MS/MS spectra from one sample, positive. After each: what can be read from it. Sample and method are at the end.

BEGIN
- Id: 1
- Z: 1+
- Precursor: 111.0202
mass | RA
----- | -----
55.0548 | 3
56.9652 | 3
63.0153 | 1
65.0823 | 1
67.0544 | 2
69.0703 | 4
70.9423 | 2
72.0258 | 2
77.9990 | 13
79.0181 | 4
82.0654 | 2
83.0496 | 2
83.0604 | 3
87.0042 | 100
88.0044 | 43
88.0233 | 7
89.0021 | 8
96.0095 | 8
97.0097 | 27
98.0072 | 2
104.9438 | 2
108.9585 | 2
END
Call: Not annotated. RT = 5.5 min

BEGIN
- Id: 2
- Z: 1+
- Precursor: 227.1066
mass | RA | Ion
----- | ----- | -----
90.9768 | 20 | 
91.0544 | 23 | C7H7+ (loss of C8H8O2)
97.0282 | 3 | C5H5O2+ (loss of C10H10)
103.0542 | 4 | C8H7+ (loss of C7H8O2)
105.0696 | 2 | C8H9+ (loss of C7H6O2)
107.0492 | 2 | C7H7O+ (loss of C8H8O)
115.0541 | 6 | C9H7+ (loss of C6H8O2)
117.0700 | 33 | C9H9+ (loss of C6H6O2)
121.0650 | 17 | C8H9O+ (loss of C7H6O)
123.0440 | 6 | C7H7O2+ (loss of C8H8)
129.0699 | 6 | C10H9+ (loss of C5H6O2)
131.0854 | 7 | C10H11+ (loss of C5H4O2)
135.0442 | 7 | C8H7O2+ (loss of C7H8)
135.1161 | 1 | 
141.0699 | 2 | C11H9+ (loss of C4H6O2)
143.0856 | 11 | C11H11+ (loss of C4H4O2)
149.0600 | 33 | C9H9O2+ (loss of C6H6)
166.0780 | 2 | 
167.0855 | 10 | C13H11+ (loss of C2H4O2)
181.1016 | 4 | C14H13+ (loss of CH2O2)
186.1861 | 2 | 
194.0731 | 2 | 
195.0807 | 6 | C14H11O+ (loss of CH4O)
196.0877 | 2 | 
199.1113 | 2 | C14H15O+ (loss of CO)
209.0970 | 2 | C15H13O+ (loss of H2O)
212.0833 | 5 | C14H12O2+•
227.1069 | 100 | C15H15O2+ precursor
END
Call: Composition C15H15O2+; not identified further. (p = 1.00). RT = 5.5 min

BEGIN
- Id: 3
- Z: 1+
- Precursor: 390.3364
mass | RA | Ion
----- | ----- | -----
58.0657 | 18 | C3H8N+
91.0544 | 46 | C7H7+
92.0576 | 1 | 
95.0856 | 3 | C7H11+
105.0699 | 1 | 
107.0856 | 2 | C8H11+
109.1012 | 1 | 
121.1013 | 1 | 
133.1013 | 1 | 
145.1017 | 3 | C11H13+
147.1168 | 3 | C11H15+
149.0961 | 1 | 
159.1170 | 1 | 
171.1164 | 1 | 
173.1332 | 1 | 
175.1122 | 2 | C12H15O+
176.1148 | 1 | 
298.2740 | 23 | C18H36NO2+ (loss of C7H8)
299.2749 | 1 | 
309.2581 | 1 | 
335.2372 | 3 | 
336.2391 | 2 | 
353.2484 | 4 | 
354.2516 | 4 | 
355.2619 | 3 | 
371.2591 | 3 | 
372.2628 | 3 | 
390.3370 | 100 | C25H44NO2+ precursor
END
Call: C25H44NO2+; most likely C25H44NO2 as [M]+. No structure assigned. (p = 0.91). RT = 5.6 min.
Ranked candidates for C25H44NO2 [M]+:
C[N+](C)(CCCCCCCCCCCCCCCC(=O)O)Cc1ccccc1 (in silico), p=20%
COC(=O)CCCCCCCCCCCCCC[N+](C)(C)Cc1ccccc1 (in silico), p=3%
not listed, p=77%

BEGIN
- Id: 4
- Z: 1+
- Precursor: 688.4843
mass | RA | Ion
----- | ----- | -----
59.0497 | 100 | C3H7O+
103.0752 | 21 | C5H11O2+
104.1435 | 3 | 
117.0910 | 5 | C6H13O2+
131.0704 | 93 | C6H11O3+
268.9854 | 4 | 
272.0176 | 4 | 
400.8989 | 4 | 
624.3840 | 4 | 
647.6614 | 4 | 
648.2872 | 4 | 
END
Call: C33H70NO13+; most likely C33H66O13 as [M+NH4]+. No structure assigned. (p = 0.95). RT = 5.6 min.
Ranked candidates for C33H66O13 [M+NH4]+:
CC(O)COC(C)COC(C)COC(C)COC(C)COC(C)COC(C)COC(C)COC(C)COC(C)COC(C)C(=O)O (in silico), p=10%
CC(O)COC(C)COC(C)COC(C)COC(C)COC(C)COC(C)COC(C)COC(C)COC(C)COCCC(=O)O, p=8%
not listed, p=82%

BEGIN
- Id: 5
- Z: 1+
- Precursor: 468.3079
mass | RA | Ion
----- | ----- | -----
60.0813 | 7 | C3H10N+
71.0857 | 1 | 
86.0966 | 19 | C5H12N+
104.1070 | 94 | C5H14NO+
105.1104 | 2 | 
121.1012 | 1 | 
124.9999 | 6 | C2H6O4P+
184.0735 | 100 | C5H15NO4P+
258.1102 | 1 | 
285.2422 | 4 | 
355.2641 | 5 | 
450.2982 | 7 | C22H45NO6P+ (loss of H2O)
468.3087 | 15 | C22H47NO7P+ precursor
END
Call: Level 3: LPC 14:0 | C22H46NO7P | [M+H]+. RT = 5.6 min

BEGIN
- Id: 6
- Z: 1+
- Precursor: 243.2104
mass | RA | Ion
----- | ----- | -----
67.9645 | 6 | 
95.0854 | 10 | C7H11+ (loss of C11H16)
107.0856 | 8 | C8H11+ (loss of C10H16)
131.0854 | 7 | C10H11+ (loss of C8H16)
145.1015 | 26 | C11H13+ (loss of C7H14)
159.1167 | 13 | C12H15+ (loss of C6H12)
161.1329 | 12 | C12H17+ (loss of C6H10)
173.1327 | 30 | C13H17+ (loss of C5H10)
187.1479 | 11 | C14H19+ (loss of C4H8)
243.2103 | 100 | C18H27+ precursor
END
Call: Composition C18H27+; not identified further. (p = 1.00). RT = 5.6 min.
Ranked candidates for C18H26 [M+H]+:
octadeca-8,10-dien-6,12-diyne, CCCCCC#CC=CC=CC#CCCCCC, p=10%
not listed, p=90%

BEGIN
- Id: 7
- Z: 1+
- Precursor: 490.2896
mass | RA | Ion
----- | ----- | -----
64.9560 | 2 | 
82.9452 | 3 | 
86.0967 | 18 | C5H12N+
95.0858 | 4 | 
104.1071 | 100 | C5H14NO+
129.8746 | 2 | 
146.9819 | 11 | C2H5NaO4P+
279.3493 | 3 | 
285.2423 | 4 | C17H33O3+
319.2045 | 3 | 
327.6624 | 3 | 
431.2169 | 46 | C19H37NaO7P+ (loss of C3H9N)
490.2941 | 14 | C22H46NNaO7P+ precursor
END
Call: [M+Na]+ of LPC 14:0, C22H46NO7P; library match, given at the level the spectrum supports. RT = 5.6 min

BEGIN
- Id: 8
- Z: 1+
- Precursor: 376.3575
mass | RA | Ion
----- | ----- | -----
58.0657 | 15 | C3H8N+
81.0702 | 2 | C6H9+
91.0544 | 44 | C7H7+
95.0855 | 2 | 
107.0858 | 1 | 
109.1017 | 2 | C8H13+
119.0859 | 2 | C9H11+
121.1019 | 2 | C9H13+
135.1169 | 1 | 
147.1174 | 1 | 
149.1336 | 2 | 
161.1326 | 2 | 
163.1482 | 1 | 
175.1483 | 2 | C13H19+
193.1243 | 1 | 
209.2680 | 1 | 
215.1795 | 2 | 
284.2638 | 2 | 
284.2944 | 18 | C18H38NO+ (loss of C7H8)
285.2997 | 2 | 
339.2681 | 2 | 
340.2711 | 2 | 
357.2799 | 6 | 
358.2822 | 6 | 
376.3586 | 100 | C25H46NO+ precursor
END
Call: Composition C25H46NO+; not identified further. (p = 0.98). RT = 5.7 min

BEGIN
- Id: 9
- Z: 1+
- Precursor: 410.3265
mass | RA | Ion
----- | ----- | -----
81.0702 | 11 | C6H9+
93.0703 | 3 | C7H9+
95.0857 | 11 | C7H11+
105.0701 | 3 | C8H9+
107.0855 | 3 | C8H11+
109.1012 | 10 | C8H13+
119.0856 | 4 | C9H11+
121.1013 | 8 | C9H13+
133.1012 | 4 | C10H13+
135.1168 | 8 | C10H15+
147.1168 | 9 | C11H15+
149.1328 | 10 | C11H17+
161.1329 | 9 | C12H17+
163.1488 | 4 | C12H19+
175.1488 | 9 | C13H19+
181.1232 | 3 | C11H17O2+
189.1644 | 3 | C14H21+
195.1382 | 5 | C12H19O2+
215.1800 | 11 | C16H23+ (loss of C8H21NO4)
221.1541 | 3 | C14H21O2+ (loss of C10H23NO2)
235.1704 | 3 | 
243.2103 | 3 | 
247.1696 | 9 | 
261.1844 | 3 | 
321.2591 | 4 | C24H33+ (loss of H11NO4)
339.2704 | 12 | 
357.2795 | 100 | C24H37O2+ (loss of 2 H2O + NH3)
358.2823 | 15 | 
END
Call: Deoxycholic acid, C24H40O4, [M+NH4]+, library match (level 2). SMILES CC(CCC(=O)O)C1CCC2C3CCC4CC(O)CCC4(C)C3CC(O)C12C Ambiguous: ChenoDeoxyCholic acid (CC(CCC(=O)O)C1CCC2C3C(O)CC4CC(O)CCC4(C)C3CCC12C) fits too. RT = 5.7 min

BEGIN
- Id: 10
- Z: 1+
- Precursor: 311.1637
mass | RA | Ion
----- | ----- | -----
52.9304 | 2 | 
53.9794 | 2 | 
55.0549 | 2 | C4H7+
65.9698 | 2 | 
67.0547 | 2 | C5H7+
69.0699 | 2 | C5H9+
81.0703 | 3 | C6H9+
95.0856 | 3 | C7H11+
105.0702 | 2 | C8H9+
109.1008 | 3 | C8H13+
125.0593 | 3 | C7H9O2+ (loss of C13H14O)
145.1015 | 3 | C11H13+ (loss of C9H10O3)
159.0813 | 5 | C11H11O+ (loss of C9H12O2)
173.0966 | 25 | C12H13O+ (loss of C8H10O2)
174.1040 | 45 | C12H14O+•
175.1107 | 3 | 
253.1229 | 5 | C17H17O2+ (loss of C3H6O)
254.1294 | 3 | 
268.1464 | 13 | C18H20O2+•
283.1683 | 18 | C19H23O2+ (loss of CO)
296.1411 | 22 | C19H20O3+•
311.1642 | 100 | C20H23O3+ precursor
END
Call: Best ion formula, uncertain: C20H23O3+. (p = 0.74). RT = 5.7 min

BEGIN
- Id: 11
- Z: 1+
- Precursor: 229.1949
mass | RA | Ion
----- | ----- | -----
67.0547 | 1 | C5H7+ (loss of C12H18)
69.0706 | 1 | C5H9+ (loss of C12H16)
79.0545 | 2 | C6H7+ (loss of C11H18)
81.0702 | 8 | C6H9+ (loss of C11H16)
91.0543 | 3 | C7H7+ (loss of C10H18)
93.0703 | 5 | C7H9+ (loss of C10H16)
95.0857 | 8 | C7H11+ (loss of C10H14)
105.0701 | 6 | C8H9+ (loss of C9H16)
107.0859 | 6 | C8H11+ (loss of C9H14)
109.1014 | 5 | C8H13+ (loss of C9H12)
117.0701 | 1 | C9H9+ (loss of C8H16)
119.0856 | 8 | C9H11+ (loss of C8H14)
121.1014 | 9 | C9H13+ (loss of C8H12)
131.0858 | 4 | C10H11+ (loss of C7H14)
133.1013 | 10 | C10H13+ (loss of C7H12)
135.1171 | 10 | C10H15+ (loss of C7H10)
145.1015 | 6 | C11H13+ (loss of C6H12)
147.1171 | 10 | C11H15+ (loss of C6H10)
149.1326 | 3 | C11H17+ (loss of C6H8)
159.1170 | 7 | C12H15+ (loss of C5H10)
161.1328 | 3 | C12H17+ (loss of C5H8)
169.1015 | 1 | 
173.1326 | 11 | C13H17+ (loss of C4H8)
185.1333 | 1 | C14H17+ (loss of C3H8)
187.1485 | 6 | C14H19+ (loss of C3H6)
201.1635 | 3 | C15H21+ (loss of C2H4)
211.1485 | 3 | 
229.1955 | 100 | C17H25+ precursor
END
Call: Composition C17H25+; not identified further. (p = 0.99). RT = 5.7 min

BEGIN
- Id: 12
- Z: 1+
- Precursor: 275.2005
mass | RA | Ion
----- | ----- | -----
67.0547 | 10 | C5H7+
81.0702 | 22 | C6H9+ (loss of C12H18O2)
93.0701 | 21 | C7H9+ (loss of C11H18O2)
95.0858 | 26 | C7H11+ (loss of C11H16O2)
99.0442 | 7 | C5H7O2+ (loss of C13H20)
101.0600 | 7 | C5H9O2+ (loss of C13H18)
105.0701 | 18 | C8H9+ (loss of C10H18O2)
107.0859 | 22 | C8H11+ (loss of C10H16O2)
109.1014 | 17 | C8H13+ (loss of C10H14O2)
119.0858 | 21 | C9H11+ (loss of C9H16O2)
121.1014 | 21 | C9H13+ (loss of C9H14O2)
133.1014 | 31 | C10H13+ (loss of C8H14O2)
135.1170 | 20 | C10H15+ (loss of C8H12O2)
145.1012 | 12 | C11H13+ (loss of C7H14O2)
147.1171 | 35 | C11H15+ (loss of C7H12O2)
149.0966 | 9 | C10H13O+ (loss of C8H14O)
153.0912 | 9 | C9H13O2+ (loss of C9H14)
159.1172 | 11 | C12H15+ (loss of C6H12O2)
161.1327 | 29 | C12H17+ (loss of C6H10O2)
167.1070 | 8 | C10H15O2+ (loss of C8H12)
173.1332 | 7 | C13H17+ (loss of C5H10O2)
175.1479 | 10 | C13H19+ (loss of C5H8O2)
179.1071 | 9 | C11H15O2+ (loss of C7H12)
193.1226 | 10 | C12H17O2+ (loss of C6H10)
215.1802 | 15 | C16H23+ (loss of C2H4O2)
239.1801 | 16 | C18H23+ (loss of 2 H2O)
257.1896 | 19 | C18H25O+ (loss of H2O)
275.2008 | 100 | C18H27O2+ precursor
END
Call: Composition C18H27O2+; not identified further. (p = 1.00). RT = 5.7 min

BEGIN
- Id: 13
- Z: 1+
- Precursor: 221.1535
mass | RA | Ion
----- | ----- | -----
69.0704 | 5 | C5H9+ (loss of C9H12O2)
79.0546 | 5 | C6H7+ (loss of C8H14O2)
81.0701 | 13 | C6H9+ (loss of C8H12O2)
85.0650 | 5 | 
91.0544 | 5 | C7H7+ (loss of C7H14O2)
93.0701 | 16 | C7H9+ (loss of C7H12O2)
95.0858 | 10 | C7H11+ (loss of C7H10O2)
105.0701 | 15 | C8H9+ (loss of C6H12O2)
107.0857 | 40 | C8H11+ (loss of C6H10O2)
109.0648 | 4 | C7H9O+ (loss of C7H12O)
119.0857 | 22 | C9H11+ (loss of C5H10O2)
121.1012 | 8 | C9H13+ (loss of C5H8O2)
127.0754 | 4 | C7H11O2+ (loss of C7H10)
133.1012 | 10 | C10H13+ (loss of C4H8O2)
143.0862 | 5 | C11H11+ (loss of C3H10O2)
147.0804 | 6 | C10H11O+ (loss of C4H10O)
147.1168 | 3 | C11H15+ (loss of C3H6O2)
157.1019 | 4 | C12H13+ (loss of C2H8O2)
159.1172 | 19 | C12H15+ (loss of C2H6O2)
161.0967 | 6 | C11H13O+ (loss of C3H8O)
161.1328 | 100 | C12H17+ (loss of C2H4O2)
162.1359 | 6 | 
165.0914 | 12 | C10H13O2+ (loss of C4H8)
175.1123 | 4 | C12H15O+ (loss of C2H6O)
175.1485 | 18 | C13H19+ (loss of CH2O2)
185.1329 | 18 | C14H17+ (loss of 2 H2O)
203.1435 | 34 | C14H19O+ (loss of H2O)
221.1540 | 74 | C14H21O2+ precursor
END
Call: Level 3: related to the [M+H-H2O]+ ion of Walleminone, C=C1CC(O)C(O)C(C)C(=O)CC2C1CC2(C)C, with -CH2 (-14.0157 Da). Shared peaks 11, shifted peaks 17. That gives C14H21O2+. The scaffold is a hypothesis. RT = 5.7 min

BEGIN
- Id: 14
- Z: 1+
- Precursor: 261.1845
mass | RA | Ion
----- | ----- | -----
55.0548 | 9 | C4H7+
69.0702 | 5 | C5H9+ (loss of C12H16O2)
81.0701 | 13 | C6H9+ (loss of C11H16O2)
85.0650 | 6 | C5H9O+ (loss of C12H16O)
93.0701 | 10 | C7H9+ (loss of C10H16O2)
95.0857 | 19 | C7H11+ (loss of C10H14O2)
101.0598 | 10 | C5H9O2+ (loss of C12H16)
105.0700 | 21 | C8H9+ (loss of C9H16O2)
107.0857 | 15 | C8H11+ (loss of C9H14O2)
109.1012 | 7 | C8H13+ (loss of C9H12O2)
119.0857 | 28 | C9H11+ (loss of C8H14O2)
121.1014 | 11 | C9H13+ (loss of C8H12O2)
131.0859 | 5 | C10H11+ (loss of C7H14O2)
133.1013 | 32 | C10H13+ (loss of C7H12O2)
145.1013 | 14 | C11H13+ (loss of C6H12O2)
147.1170 | 28 | C11H15+ (loss of C6H10O2)
159.1171 | 12 | C12H15+ (loss of C5H10O2)
160.1249 | 7 | C12H16+•
161.1328 | 17 | C12H17+ (loss of C5H8O2)
169.1015 | 5 | 
173.1328 | 5 | C13H17+ (loss of C4H8O2)
183.1170 | 9 | C14H15+ (loss of C3H10O2)
187.1121 | 6 | C13H15O+ (loss of C4H10O)
199.1483 | 8 | C15H19+ (loss of C2H6O2)
201.1640 | 26 | C15H21+ (loss of C2H4O2)
225.1642 | 20 | C17H21+ (loss of 2 H2O)
243.1745 | 19 | C17H23O+ (loss of H2O)
261.1851 | 100 | C17H25O2+ precursor
END
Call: Composition C17H25O2+; not identified further. (p = 1.00). RT = 5.7 min

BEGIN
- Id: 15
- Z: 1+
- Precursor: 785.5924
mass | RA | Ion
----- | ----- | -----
81.0700 | 4 | C6H9+
95.0854 | 3 | 
107.0855 | 3 | 
109.1014 | 4 | 
121.1016 | 3 | 
133.1011 | 2 | 
135.1169 | 6 | C10H15+
147.1173 | 4 | 
149.1329 | 4 | 
161.1327 | 5 | C12H17+
163.1483 | 3 | 
175.1483 | 3 | 
181.1230 | 3 | 
189.1639 | 4 | 
195.1375 | 4 | 
201.1635 | 2 | 
203.1796 | 3 | 
215.1796 | 7 | C16H23+
221.1541 | 4 | 
229.1949 | 3 | 
243.2107 | 4 | 
247.1694 | 4 | 
261.1837 | 2 | 
275.2003 | 3 | 
321.2581 | 5 | C24H33+
339.2688 | 14 | C24H35O+
357.2793 | 100 | C24H37O2+
358.2822 | 12 | 
END
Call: Composition C48H81O8+; not identified further. Class: Steroids and steroid derivatives. (p = 1.00). RT = 5.8 min.
Ranked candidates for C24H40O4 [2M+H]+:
Deoxycholic acid, CC(CCC(=O)O)C1CCC2C3CCC4CC(O)CCC4(C)C3CC(O)C12C, p=30%
ChenoDeoxyCholic acid, CC(CCC(=O)O)C1CCC2C3C(O)CC4CC(O)CCC4(C)C3CCC12C, p=14%
Hyodeoxycholic acid, CC(CCC(=O)O)C1CCC2C3CC(O)C4CC(O)CCC4(C)C3CCC12C, p=7%
1beta,3alpha-Dihydroxy-5beta-cholan-24-oic Acid, CC(CCC(=O)O)C1CCC2C3CCC4CC(O)CC(O)C4(C)C3CCC12C, p=4%
CC(CCC(=O)O)C1CCC2C3CCC4CC(O)CCC4(C)C3C(O)CC12C, p=4%
not listed, p=41%

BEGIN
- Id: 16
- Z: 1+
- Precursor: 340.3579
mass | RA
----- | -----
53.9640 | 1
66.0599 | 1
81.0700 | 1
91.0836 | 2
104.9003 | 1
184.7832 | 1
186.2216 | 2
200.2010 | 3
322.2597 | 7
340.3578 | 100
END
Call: Not annotated. RT = 5.8 min

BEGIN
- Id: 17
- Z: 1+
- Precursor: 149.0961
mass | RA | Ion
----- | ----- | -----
79.0546 | 3 | C6H7+ (loss of C4H6O)
91.0543 | 3 | C7H7+ (loss of C3H6O)
93.0701 | 12 | C7H9+ (loss of C3H4O)
105.0338 | 3 | C7H5O+ (loss of C3H8)
105.0700 | 7 | C8H9+ (loss of C2H4O)
107.0855 | 1 | C8H11+ (loss of C2H2O)
119.0859 | 1 | C9H11+ (loss of CH2O)
121.1013 | 15 | C9H13+ (loss of CO)
123.0808 | 1 | C8H11O+ (loss of C2H2)
149.0964 | 100 | C10H13O+ precursor
END
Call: Composition C10H13O+; not identified further. (p = 1.00). RT = 5.8 min

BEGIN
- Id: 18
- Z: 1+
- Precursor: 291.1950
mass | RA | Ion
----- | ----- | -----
67.0546 | 6 | C5H7+
79.0545 | 8 | C6H7+
81.0702 | 28 | C6H9+
91.0546 | 8 | C7H7+
93.0700 | 30 | C7H9+ (loss of C11H18O3)
95.0857 | 13 | C7H11+ (loss of C11H16O3)
107.0853 | 11 | C8H11+ (loss of C10H16O3)
109.1010 | 8 | C8H13+ (loss of C10H14O3)
111.0811 | 7 | C7H11O+ (loss of C11H16O2)
121.1015 | 30 | C9H13+ (loss of C9H14O3)
135.1166 | 10 | C10H15+ (loss of C8H12O3)
147.1168 | 7 | C11H15+ (loss of C7H12O3)
238.1830 | 5 | 
263.2000 | 6 | C17H27O2+ (loss of CO)
273.1850 | 26 | C18H25O2+ (loss of H2O)
291.1951 | 100 | C18H27O3+ precursor
END
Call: Composition C18H27O3+; not identified further. (p = 1.00). RT = 5.8 min

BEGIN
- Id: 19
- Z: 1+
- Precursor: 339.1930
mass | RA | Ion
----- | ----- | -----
95.0857 | 1 | 
107.0858 | 1 | 
149.1324 | 1 | 
159.1172 | 1 | 
161.1325 | 1 | 
197.1343 | 1 | 
211.1483 | 4 | 
253.1946 | 7 | C19H25+ (loss of CH3NaO3)
299.1995 | 6 | 
321.1826 | 100 | C20H26NaO2+ (loss of H2O)
321.2586 | 7 | 
322.1861 | 8 | 
339.1937 | 19 | C20H28NaO3+ precursor
END
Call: C20H28NaO3+; most likely C20H28O3 as [M+Na]+. No structure assigned. (p = 0.92). RT = 5.9 min.
Ranked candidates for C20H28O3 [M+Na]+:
CC(C)(O)c1ccc2c(c1)CCC1C(C)(C(=O)O)CCCC21C, p=47%
CC(C)c1ccc2c(c1)C(O)CC1C(C)(C(=O)O)CCCC21C, p=10%
not listed, p=43%

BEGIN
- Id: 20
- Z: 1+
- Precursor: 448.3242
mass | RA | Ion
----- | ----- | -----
68.9714 | 5 | 
75.0266 | 100 | C3H7S+
92.0529 | 36 | C3H10NS+
107.0851 | 10 | C8H11+
109.1016 | 5 | C8H13+
161.1330 | 6 | C12H17+
177.1264 | 8 | 
211.1477 | 6 | C16H19+
214.8335 | 5 | 
215.1781 | 6 | 
321.2593 | 10 | C24H33+ (loss of C3H13NO2S)
339.2687 | 21 | C24H35O+ (loss of C3H11NOS)
430.3140 | 90 | C27H44NOS+ (loss of H2O)
431.3191 | 8 | 
448.3238 | 11 | C27H46NO2S+ precursor
END
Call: Best ion formula, uncertain: C27H46NO2S+. (p = 0.58). RT = 5.9 min.
Ranked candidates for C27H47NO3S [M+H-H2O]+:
CSCCNC(=O)CCC(C)C1CCC2C3C(O)CC4CC(O)CCC4(C)C3CCC12C, p=41%
CSCCNC(=O)CCC(C)C1CCC2C3CCC4CC(O)CCC4(C)C3CC(O)C12C, p=5%
not listed, p=54%

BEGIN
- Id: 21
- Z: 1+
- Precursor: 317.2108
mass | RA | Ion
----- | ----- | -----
81.0700 | 4 | C6H9+
93.0699 | 3 | C7H9+
95.0860 | 2 | C7H11+
105.0700 | 2 | C8H9+
107.0497 | 2 | C7H7O+
107.0858 | 4 | C8H11+
109.1011 | 3 | C8H13+
121.1014 | 8 | C9H13+ (loss of C11H16O3)
133.1011 | 2 | C10H13+ (loss of C10H16O3)
135.1172 | 4 | C10H15+ (loss of C10H14O3)
145.1016 | 2 | C11H13+ (loss of C9H16O3)
147.0808 | 3 | C10H11O+ (loss of C10H18O2)
147.1167 | 3 | C11H15+ (loss of C9H14O3)
149.0962 | 50 | C10H13O+ (loss of C10H16O2)
149.1321 | 2 | 
150.0997 | 4 | 
163.1124 | 4 | C11H15O+ (loss of C9H14O2)
173.1323 | 2 | C13H17+ (loss of C7H12O3)
189.1270 | 2 | C13H17O+ (loss of C7H12O2)
205.0696 | 2 | 
229.1597 | 3 | C16H21O+ (loss of C4H8O2)
234.0608 | 2 | 
243.2113 | 3 | C18H27+ (loss of C2H2O3)
253.1959 | 4 | C19H25+ (loss of CH2O2 + H2O)
271.2057 | 17 | C19H27O+ (loss of CH2O2)
272.2105 | 7 | 
300.2026 | 2 | 
317.2115 | 100 | C20H29O3+ precursor
END
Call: Composition C20H29O3+; not identified further. (p = 1.00). RT = 6.0 min

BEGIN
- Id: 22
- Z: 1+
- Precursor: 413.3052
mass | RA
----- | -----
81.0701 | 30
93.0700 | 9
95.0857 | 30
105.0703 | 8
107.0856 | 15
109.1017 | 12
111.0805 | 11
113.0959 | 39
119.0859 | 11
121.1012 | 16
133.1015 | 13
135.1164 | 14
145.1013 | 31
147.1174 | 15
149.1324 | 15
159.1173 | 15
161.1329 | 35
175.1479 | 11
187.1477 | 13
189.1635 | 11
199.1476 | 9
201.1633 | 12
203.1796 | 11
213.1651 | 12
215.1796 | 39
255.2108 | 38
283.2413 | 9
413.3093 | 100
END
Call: Not annotated. RT = 6.0 min

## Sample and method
Organism: Rattus norvegicus
Instrument: Q Exactive
Study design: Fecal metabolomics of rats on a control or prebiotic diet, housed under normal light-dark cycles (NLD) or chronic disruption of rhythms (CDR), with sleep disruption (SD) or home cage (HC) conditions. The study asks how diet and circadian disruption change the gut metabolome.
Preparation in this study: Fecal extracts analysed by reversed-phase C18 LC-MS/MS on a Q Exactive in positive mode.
Material: feces
Treatment: control diet
Data set: ONR Primary - Rat - fecal
Repository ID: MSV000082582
